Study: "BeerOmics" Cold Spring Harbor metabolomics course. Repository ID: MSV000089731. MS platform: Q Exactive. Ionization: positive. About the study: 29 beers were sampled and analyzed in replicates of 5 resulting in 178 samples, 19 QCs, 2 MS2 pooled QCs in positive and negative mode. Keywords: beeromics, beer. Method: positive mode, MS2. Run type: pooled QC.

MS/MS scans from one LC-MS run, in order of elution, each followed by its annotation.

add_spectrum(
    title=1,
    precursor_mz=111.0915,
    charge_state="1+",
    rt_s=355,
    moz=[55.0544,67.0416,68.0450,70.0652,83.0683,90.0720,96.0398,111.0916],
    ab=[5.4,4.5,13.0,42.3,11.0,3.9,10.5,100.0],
    assignment=["C4H7+ (C2H4N2 lost)","","","C4H8N+ (C2H3N lost)","","","","precursor"]
)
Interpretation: The ion is C6H11N2+.

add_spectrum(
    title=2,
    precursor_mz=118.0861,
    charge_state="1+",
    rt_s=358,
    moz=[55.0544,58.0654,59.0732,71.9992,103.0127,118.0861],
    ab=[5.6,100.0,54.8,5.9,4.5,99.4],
    assignment=["C4H7+ (CH5NO2 lost)","C3H8N+ (C2H4O2 lost)","","","","precursor"]
)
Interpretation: The ion is C5H12NO2+. Likely class: Carboxylic acids and derivatives.

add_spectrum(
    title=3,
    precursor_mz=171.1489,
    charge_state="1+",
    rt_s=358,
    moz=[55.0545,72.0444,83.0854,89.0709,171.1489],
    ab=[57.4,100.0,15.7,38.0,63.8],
    assignment=["C4H7+ (C5H12N2O lost)","C3H6NO+ (C6H13N lost)","C6H11+ (C3H8N2O lost)","C3H9N2O+ (C6H10 lost)","precursor"]
)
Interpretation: C9H19N2O+; most likely C9H18N2O as [M+H]+. No structure assigned.
Structure candidates for C9H18N2O [M+H]+, most likely first: 3-Cyclohexyl-1,1-dimethylurea, CN(C)C(=O)NC1CCCCC1 26%; not listed 74%

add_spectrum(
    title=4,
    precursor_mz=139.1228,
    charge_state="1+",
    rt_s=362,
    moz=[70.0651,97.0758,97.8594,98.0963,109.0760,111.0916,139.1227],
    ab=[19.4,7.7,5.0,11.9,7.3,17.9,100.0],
    assignment=["C4H8N+ (C4H7N lost)","C5H9N2+ (C3H6 lost)","","C6H12N+ (C2H3N lost)","C6H9N2+ (C2H6 lost)","C6H11N2+ (C2H4 lost)","precursor"]
)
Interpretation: The ion is C8H15N2+.

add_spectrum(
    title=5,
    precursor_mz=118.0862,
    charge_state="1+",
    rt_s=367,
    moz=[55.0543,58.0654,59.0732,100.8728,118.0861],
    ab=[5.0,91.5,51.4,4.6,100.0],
    assignment=["C4H7+ (CH5NO2 lost)","C3H8N+ (C2H4O2 lost)","","","precursor"]
)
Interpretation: The ion is C5H12NO2+. Likely class: Carboxylic acids and derivatives.

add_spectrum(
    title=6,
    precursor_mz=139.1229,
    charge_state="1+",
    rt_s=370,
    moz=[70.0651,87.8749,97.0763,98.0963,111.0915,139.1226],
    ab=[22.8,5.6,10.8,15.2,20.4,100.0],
    assignment=["C4H8N+ (C4H7N lost)","","C5H9N2+ (C3H6 lost)","C6H12N+ (C2H3N lost)","C6H11N2+ (C2H4 lost)","precursor"]
)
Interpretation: The ion is C8H15N2+.

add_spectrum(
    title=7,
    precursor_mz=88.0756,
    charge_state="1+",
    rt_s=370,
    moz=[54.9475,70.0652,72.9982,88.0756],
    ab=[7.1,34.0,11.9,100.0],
    assignment=["","C4H8N+ (H2O lost)","","precursor"]
)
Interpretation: C4H10NO+; most likely C4H9NO as [M+H]+. No structure assigned.
Structure candidates for C4H9NO [M+H]+, most likely first: 2-(1-Aziridinyl)ethanol, OCCN1CC1 29%; 1-aminocyclobutan-1-ol, NC1(O)CCC1 6%; 1-(methylamino)prop-2-en-1-ol, C=CC(O)NC 4%; not listed 61%

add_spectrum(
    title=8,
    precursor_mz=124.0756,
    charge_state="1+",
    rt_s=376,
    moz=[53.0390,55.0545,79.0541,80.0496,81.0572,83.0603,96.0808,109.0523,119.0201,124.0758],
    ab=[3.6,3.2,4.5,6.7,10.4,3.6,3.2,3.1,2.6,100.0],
    assignment=["C4H5+ (C3H5NO lost)","C4H7+ (C3H3NO lost)","C6H7+ (CH3NO lost)","C5H6N+ (C2H4O lost)","","","C6H10N+ (CO lost)","C6H7NO+•","","precursor"]
)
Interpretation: C7H10NO+; most likely C7H9NO as [M+H]+. No structure assigned.

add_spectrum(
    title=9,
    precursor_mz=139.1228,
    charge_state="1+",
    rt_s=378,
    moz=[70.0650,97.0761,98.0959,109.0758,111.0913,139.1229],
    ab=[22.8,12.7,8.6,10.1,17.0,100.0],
    assignment=["C4H8N+ (C4H7N lost)","C5H9N2+ (C3H6 lost)","C6H12N+ (C2H3N lost)","C6H9N2+ (C2H6 lost)","C6H11N2+ (C2H4 lost)","precursor"]
)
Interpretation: The ion is C8H15N2+.

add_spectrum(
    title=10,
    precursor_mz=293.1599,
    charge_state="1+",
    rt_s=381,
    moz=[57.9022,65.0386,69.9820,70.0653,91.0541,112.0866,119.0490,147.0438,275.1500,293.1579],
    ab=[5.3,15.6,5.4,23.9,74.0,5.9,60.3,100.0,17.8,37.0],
    assignment=["","C5H5+","","C4H8N+","C7H7+","C5H10N3+ (C9H11NO3 lost)","C8H7O+ (C6H14N4O2 lost)","C9H7O2+ (C5H14N4O lost)","C14H19N4O2+ (H2O lost)","precursor"]
)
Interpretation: C14H21N4O3+; most likely C14H20N4O3 as [M+H]+. No structure assigned. Likely class: Cinnamic acids and derivatives.

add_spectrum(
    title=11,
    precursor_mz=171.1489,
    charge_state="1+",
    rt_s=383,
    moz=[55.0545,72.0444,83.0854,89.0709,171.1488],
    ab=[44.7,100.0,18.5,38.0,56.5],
    assignment=["C4H7+ (C5H12N2O lost)","C3H6NO+ (C6H13N lost)","C6H11+ (C3H8N2O lost)","C3H9N2O+ (C6H10 lost)","precursor"]
)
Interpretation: C9H19N2O+; most likely C9H18N2O as [M+H]+. No structure assigned.
Structure candidates for C9H18N2O [M+H]+, most likely first: 3-Cyclohexyl-1,1-dimethylurea, CN(C)C(=O)NC1CCCCC1 26%; not listed 74%

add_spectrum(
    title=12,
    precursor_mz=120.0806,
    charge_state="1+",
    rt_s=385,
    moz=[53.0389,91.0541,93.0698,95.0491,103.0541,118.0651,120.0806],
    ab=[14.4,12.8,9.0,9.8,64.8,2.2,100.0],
    assignment=["C4H5+ (C4H5N lost)","C7H7+ (CH3N lost)","C7H9+ (HCN lost)","","C8H7+ (NH3 lost)","","precursor"]
)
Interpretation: The ion is C8H10N+.

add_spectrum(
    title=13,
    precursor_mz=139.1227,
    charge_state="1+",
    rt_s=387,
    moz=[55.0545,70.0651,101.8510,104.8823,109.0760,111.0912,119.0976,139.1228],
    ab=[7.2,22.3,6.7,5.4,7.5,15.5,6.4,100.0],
    assignment=["C4H7+ (C4H8N2 lost)","C4H8N+ (C4H7N lost)","","","C6H9N2+ (C2H6 lost)","C6H11N2+ (C2H4 lost)","","precursor"]
)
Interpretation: The ion is C8H15N2+.

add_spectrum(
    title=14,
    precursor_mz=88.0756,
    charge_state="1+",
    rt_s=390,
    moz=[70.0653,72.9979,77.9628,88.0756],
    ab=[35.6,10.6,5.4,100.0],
    assignment=["C4H8N+ (H2O lost)","","","precursor"]
)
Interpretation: C4H10NO+; most likely C4H9NO as [M+H]+. No structure assigned.
Structure candidates for C4H9NO [M+H]+, most likely first: 2-(1-Aziridinyl)ethanol, OCCN1CC1 26%; 3-aminobut-3-en-2-ol, C=C(N)C(C)O 6%; (1-methylaziridin-2-yl)methanol, CN1CC1CO 5%; not listed 63%

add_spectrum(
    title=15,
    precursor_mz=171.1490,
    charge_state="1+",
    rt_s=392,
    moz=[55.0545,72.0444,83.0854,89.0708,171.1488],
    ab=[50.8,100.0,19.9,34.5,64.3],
    assignment=["C4H7+ (C5H12N2O lost)","C3H6NO+ (C6H13N lost)","C6H11+ (C3H8N2O lost)","C3H9N2O+ (C6H10 lost)","precursor"]
)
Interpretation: C9H19N2O+; most likely C9H18N2O as [M+H]+. No structure assigned.
Structure candidates for C9H18N2O [M+H]+, most likely first: 3-Cyclohexyl-1,1-dimethylurea, CN(C)C(=O)NC1CCCCC1 26%; not listed 74%

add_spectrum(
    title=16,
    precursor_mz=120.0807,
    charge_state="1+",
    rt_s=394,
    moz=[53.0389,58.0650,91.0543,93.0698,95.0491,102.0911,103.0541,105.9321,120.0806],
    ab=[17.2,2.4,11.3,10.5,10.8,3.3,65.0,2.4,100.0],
    assignment=["C4H5+ (C4H5N lost)","","C7H7+ (CH3N lost)","C7H9+ (HCN lost)","","","C8H7+ (NH3 lost)","","precursor"]
)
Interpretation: The ion is C8H10N+.

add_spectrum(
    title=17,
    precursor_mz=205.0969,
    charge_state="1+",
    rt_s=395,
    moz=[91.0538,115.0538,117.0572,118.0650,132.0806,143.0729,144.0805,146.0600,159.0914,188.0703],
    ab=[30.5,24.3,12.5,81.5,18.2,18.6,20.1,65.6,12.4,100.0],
    assignment=["C7H7+ (C4H6N2O2 lost)","C9H7+ (C2H6N2O2 lost)","C8H7N+•","C8H8N+ (piece *c1c[nH]c2ccccc12)","C9H10N+ (piece *Cc1c[nH]c2ccccc12)","C10H9N+•","C10H10N+ (CH3NO2 lost)","C9H8NO+ (C2H5NO lost)","C10H11N2+ tryptophan immonium","C11H10NO2+ (NH3 lost)"]
)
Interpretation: Level 2: Tryptophan | C11H12N2O2 | [M+H]+ | NC(Cc1c[nH]c2ccccc12)C(=O)O Regioisomers cannot be ruled out by MS2. Class: Organoheterocyclic compounds / Indoles and derivatives.

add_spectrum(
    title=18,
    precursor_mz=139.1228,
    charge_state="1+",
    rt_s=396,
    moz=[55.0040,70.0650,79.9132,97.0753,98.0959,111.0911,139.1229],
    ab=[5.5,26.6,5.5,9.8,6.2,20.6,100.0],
    assignment=["","C4H8N+ (C4H7N lost)","","C5H9N2+ (C3H6 lost)","C6H12N+ (C2H3N lost)","C6H11N2+ (C2H4 lost)","precursor"]
)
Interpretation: The ion is C8H15N2+.

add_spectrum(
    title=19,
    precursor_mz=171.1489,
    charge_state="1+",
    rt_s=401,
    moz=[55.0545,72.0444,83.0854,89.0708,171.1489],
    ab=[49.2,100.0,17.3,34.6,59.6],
    assignment=["C4H7+ (C5H12N2O lost)","C3H6NO+ (C6H13N lost)","C6H11+ (C3H8N2O lost)","C3H9N2O+ (C6H10 lost)","precursor"]
)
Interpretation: C9H19N2O+; most likely C9H18N2O as [M+H]+. No structure assigned.
Structure candidates for C9H18N2O [M+H]+, most likely first: 3-Cyclohexyl-1,1-dimethylurea, CN(C)C(=O)NC1CCCCC1 26%; not listed 74%

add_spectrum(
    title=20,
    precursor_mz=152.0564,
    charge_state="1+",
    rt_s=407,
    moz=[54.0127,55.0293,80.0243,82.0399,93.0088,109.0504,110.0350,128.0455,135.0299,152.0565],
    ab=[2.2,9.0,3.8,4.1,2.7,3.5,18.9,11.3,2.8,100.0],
    assignment=["","C2H3N2+ (C3H3N3O lost)","C3H2N3+ (C2H4N2O lost)","C3H4N3+ (C2H2N2O lost)","C4HN2O+ (CH5N3 lost)","C4H5N4+ (HNCO lost)","C4H4N3O+ (CH2N2 lost)","","C5H3N4O+ (NH3 lost)","precursor"]
)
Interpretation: The ion is C5H6N5O+. Likely class: Imidazopyrimidines.

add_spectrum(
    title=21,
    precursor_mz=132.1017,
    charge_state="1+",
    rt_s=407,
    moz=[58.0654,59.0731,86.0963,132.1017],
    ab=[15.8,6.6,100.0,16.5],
    assignment=["C3H8N+ (C3H6O2 lost)","","C5H12N+ (CH2O2 lost)","precursor"]
)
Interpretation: C6H14NO2+; most likely C6H13NO2 as [M+H]+. No structure assigned.
Structure candidates for C6H13NO2 [M+H]+, most likely first: Alanine betaine, CC(C(=O)[O-])[N+](C)(C)C 25%; Leucine, CC(C)CC(N)C(=O)O 6%; Isoleucine, CCC(C)C(N)C(=O)O 6%; not listed 63%

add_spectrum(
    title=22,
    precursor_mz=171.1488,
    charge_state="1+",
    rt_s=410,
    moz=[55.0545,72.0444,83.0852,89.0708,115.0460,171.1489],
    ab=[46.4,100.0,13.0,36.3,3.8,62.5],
    assignment=["C4H7+ (C5H12N2O lost)","C3H6NO+ (C6H13N lost)","C6H11+ (C3H8N2O lost)","C3H9N2O+ (C6H10 lost)","","precursor"]
)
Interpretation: C9H19N2O+; most likely C9H18N2O as [M+H]+. No structure assigned.
Structure candidates for C9H18N2O [M+H]+, most likely first: 3-Cyclohexyl-1,1-dimethylurea, CN(C)C(=O)NC1CCCCC1 26%; not listed 74%

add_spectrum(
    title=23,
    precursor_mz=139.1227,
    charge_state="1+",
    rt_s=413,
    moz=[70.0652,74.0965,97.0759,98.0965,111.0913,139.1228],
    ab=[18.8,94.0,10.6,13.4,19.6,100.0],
    assignment=["C4H8N+ (C4H7N lost)","C4H12N+ (C4H3N lost)","C5H9N2+ (C3H6 lost)","C6H12N+ (C2H3N lost)","C6H11N2+ (C2H4 lost)","precursor"]
)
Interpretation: The ion is C8H15N2+. Likely class: Organonitrogen compounds.
Structure candidates for C8H14N2 [M+H]+, most likely first: 3-(diethylamino)but-2-enenitrile, CCN(CC)C(C)=CC#N 32%; not listed 68%

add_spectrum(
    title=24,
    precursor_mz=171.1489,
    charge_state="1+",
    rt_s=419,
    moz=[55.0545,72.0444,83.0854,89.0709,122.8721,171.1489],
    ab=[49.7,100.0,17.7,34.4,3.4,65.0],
    assignment=["C4H7+ (C5H12N2O lost)","C3H6NO+ (C6H13N lost)","C6H11+ (C3H8N2O lost)","C3H9N2O+ (C6H10 lost)","","precursor"]
)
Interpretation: C9H19N2O+; most likely C9H18N2O as [M+H]+. No structure assigned.
Structure candidates for C9H18N2O [M+H]+, most likely first: 3-Cyclohexyl-1,1-dimethylurea, CN(C)C(=O)NC1CCCCC1 26%; not listed 74%

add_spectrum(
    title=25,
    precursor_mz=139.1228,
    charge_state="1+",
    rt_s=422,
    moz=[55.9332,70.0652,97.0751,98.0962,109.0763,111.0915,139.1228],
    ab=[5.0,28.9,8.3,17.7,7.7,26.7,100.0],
    assignment=["","C4H8N+ (C4H7N lost)","C5H9N2+ (C3H6 lost)","C6H12N+ (C2H3N lost)","C6H9N2+ (C2H6 lost)","C6H11N2+ (C2H4 lost)","precursor"]
)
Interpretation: The ion is C8H15N2+.

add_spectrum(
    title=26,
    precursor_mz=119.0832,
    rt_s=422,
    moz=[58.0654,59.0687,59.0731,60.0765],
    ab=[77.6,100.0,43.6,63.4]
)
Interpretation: Unassigned.

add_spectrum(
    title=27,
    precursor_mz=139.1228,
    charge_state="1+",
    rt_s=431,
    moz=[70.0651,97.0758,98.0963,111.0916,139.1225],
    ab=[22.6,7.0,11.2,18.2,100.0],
    assignment=["C4H8N+ (C4H7N lost)","C5H9N2+ (C3H6 lost)","C6H12N+ (C2H3N lost)","C6H11N2+ (C2H4 lost)","precursor"]
)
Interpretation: The ion is C8H15N2+.

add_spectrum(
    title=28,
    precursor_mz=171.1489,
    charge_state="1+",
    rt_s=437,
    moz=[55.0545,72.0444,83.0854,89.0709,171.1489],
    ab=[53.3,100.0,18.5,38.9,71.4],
    assignment=["C4H7+ (C5H12N2O lost)","C3H6NO+ (C6H13N lost)","C6H11+ (C3H8N2O lost)","C3H9N2O+ (C6H10 lost)","precursor"]
)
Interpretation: C9H19N2O+; most likely C9H18N2O as [M+H]+. No structure assigned.
Structure candidates for C9H18N2O [M+H]+, most likely first: 3-Cyclohexyl-1,1-dimethylurea, CN(C)C(=O)NC1CCCCC1 26%; not listed 74%

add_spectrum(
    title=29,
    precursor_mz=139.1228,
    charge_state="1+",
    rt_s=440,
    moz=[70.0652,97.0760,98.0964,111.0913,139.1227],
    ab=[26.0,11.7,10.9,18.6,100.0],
    assignment=["C4H8N+ (C4H7N lost)","C5H9N2+ (C3H6 lost)","C6H12N+ (C2H3N lost)","C6H11N2+ (C2H4 lost)","precursor"]
)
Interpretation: The ion is C8H15N2+.

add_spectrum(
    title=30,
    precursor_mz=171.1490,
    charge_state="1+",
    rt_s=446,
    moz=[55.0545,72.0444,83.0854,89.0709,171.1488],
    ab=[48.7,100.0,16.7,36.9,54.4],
    assignment=["C4H7+ (C5H12N2O lost)","C3H6NO+ (C6H13N lost)","C6H11+ (C3H8N2O lost)","C3H9N2O+ (C6H10 lost)","precursor"]
)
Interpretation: C9H19N2O+; most likely C9H18N2O as [M+H]+. No structure assigned.
Structure candidates for C9H18N2O [M+H]+, most likely first: 3-Cyclohexyl-1,1-dimethylurea, CN(C)C(=O)NC1CCCCC1 26%; not listed 74%

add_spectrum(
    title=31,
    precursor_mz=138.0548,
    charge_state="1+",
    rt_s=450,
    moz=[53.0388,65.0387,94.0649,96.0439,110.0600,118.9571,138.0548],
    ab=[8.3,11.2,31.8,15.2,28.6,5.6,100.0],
    assignment=["C4H5+ (C3H3NO2 lost)","C5H5+ (C2H3NO2 lost)","C6H8N+ (CO2 lost)","C5H6NO+ (C2H2O lost)","C6H8NO+ (CO lost)","","precursor"]
)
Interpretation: The ion is C7H8NO2+. Likely class: Pyridines and derivatives.

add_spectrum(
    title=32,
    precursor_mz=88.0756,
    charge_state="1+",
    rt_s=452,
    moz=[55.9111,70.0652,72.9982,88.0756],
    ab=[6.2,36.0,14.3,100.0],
    assignment=["","C4H8N+ (H2O lost)","","precursor"]
)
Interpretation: C4H10NO+; most likely C4H9NO as [M+H]+. No structure assigned.
Structure candidates for C4H9NO [M+H]+, most likely first: 2-(1-Aziridinyl)ethanol, OCCN1CC1 26%; 1-aminocyclobutan-1-ol, NC1(O)CCC1 6%; 2-aminobut-3-en-2-ol, C=CC(C)(N)O 3%; not listed 65%

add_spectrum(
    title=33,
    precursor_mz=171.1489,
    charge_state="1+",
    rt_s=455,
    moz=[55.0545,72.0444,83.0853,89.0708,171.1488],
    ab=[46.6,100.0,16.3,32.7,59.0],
    assignment=["C4H7+ (C5H12N2O lost)","C3H6NO+ (C6H13N lost)","C6H11+ (C3H8N2O lost)","C3H9N2O+ (C6H10 lost)","precursor"]
)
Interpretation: C9H19N2O+; most likely C9H18N2O as [M+H]+. No structure assigned.
Structure candidates for C9H18N2O [M+H]+, most likely first: 3-Cyclohexyl-1,1-dimethylurea, CN(C)C(=O)NC1CCCCC1 26%; not listed 74%

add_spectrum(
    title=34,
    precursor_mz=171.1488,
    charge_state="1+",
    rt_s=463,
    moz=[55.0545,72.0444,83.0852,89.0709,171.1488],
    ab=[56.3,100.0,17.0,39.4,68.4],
    assignment=["C4H7+ (C5H12N2O lost)","C3H6NO+ (C6H13N lost)","C6H11+ (C3H8N2O lost)","C3H9N2O+ (C6H10 lost)","precursor"]
)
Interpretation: C9H19N2O+; most likely C9H18N2O as [M+H]+. No structure assigned.
Structure candidates for C9H18N2O [M+H]+, most likely first: 3-Cyclohexyl-1,1-dimethylurea, CN(C)C(=O)NC1CCCCC1 26%; not listed 74%

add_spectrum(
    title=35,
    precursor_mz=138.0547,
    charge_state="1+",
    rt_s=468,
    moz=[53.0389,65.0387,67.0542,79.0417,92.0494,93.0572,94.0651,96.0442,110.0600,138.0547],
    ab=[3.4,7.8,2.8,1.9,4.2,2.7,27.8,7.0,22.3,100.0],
    assignment=["C4H5+ (C3H3NO2 lost)","C5H5+ (C2H3NO2 lost)","C5H7+ (C2HNO2 lost)","","C6H6N+ (CH2O2 lost)","","C6H8N+ (CO2 lost)","C5H6NO+ (C2H2O lost)","C6H8NO+ (CO lost)","precursor"]
)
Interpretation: The ion is C7H8NO2+.

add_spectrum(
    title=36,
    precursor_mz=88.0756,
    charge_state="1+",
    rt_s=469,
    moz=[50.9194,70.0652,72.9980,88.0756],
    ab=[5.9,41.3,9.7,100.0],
    assignment=["","C4H8N+ (H2O lost)","","precursor"]
)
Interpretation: C4H10NO+; most likely C4H9NO as [M+H]+. No structure assigned.
Structure candidates for C4H9NO [M+H]+, most likely first: 2-(1-Aziridinyl)ethanol, OCCN1CC1 26%; (1-methylaziridin-2-yl)methanol, CN1CC1CO 6%; 1-(methylamino)prop-2-en-1-ol, C=CC(O)NC 4%; not listed 64%

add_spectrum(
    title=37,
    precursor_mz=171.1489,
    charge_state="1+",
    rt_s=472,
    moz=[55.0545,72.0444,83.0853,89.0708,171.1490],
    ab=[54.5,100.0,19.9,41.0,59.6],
    assignment=["C4H7+ (C5H12N2O lost)","C3H6NO+ (C6H13N lost)","C6H11+ (C3H8N2O lost)","C3H9N2O+ (C6H10 lost)","precursor"]
)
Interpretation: C9H19N2O+; most likely C9H18N2O as [M+H]+. No structure assigned.
Structure candidates for C9H18N2O [M+H]+, most likely first: 3-Cyclohexyl-1,1-dimethylurea, CN(C)C(=O)NC1CCCCC1 26%; not listed 74%

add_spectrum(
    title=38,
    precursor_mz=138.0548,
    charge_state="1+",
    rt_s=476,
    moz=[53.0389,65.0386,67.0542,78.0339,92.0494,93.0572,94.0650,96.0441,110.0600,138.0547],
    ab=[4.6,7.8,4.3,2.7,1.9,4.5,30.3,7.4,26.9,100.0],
    assignment=["C4H5+ (C3H3NO2 lost)","C5H5+ (C2H3NO2 lost)","C5H7+ (C2HNO2 lost)","C5H4N+ (C2H4O2 lost)","C6H6N+ (CH2O2 lost)","C6H7N+•","C6H8N+ (CO2 lost)","C5H6NO+ (C2H2O lost)","C6H8NO+ (CO lost)","precursor"]
)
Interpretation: The ion is C7H8NO2+.
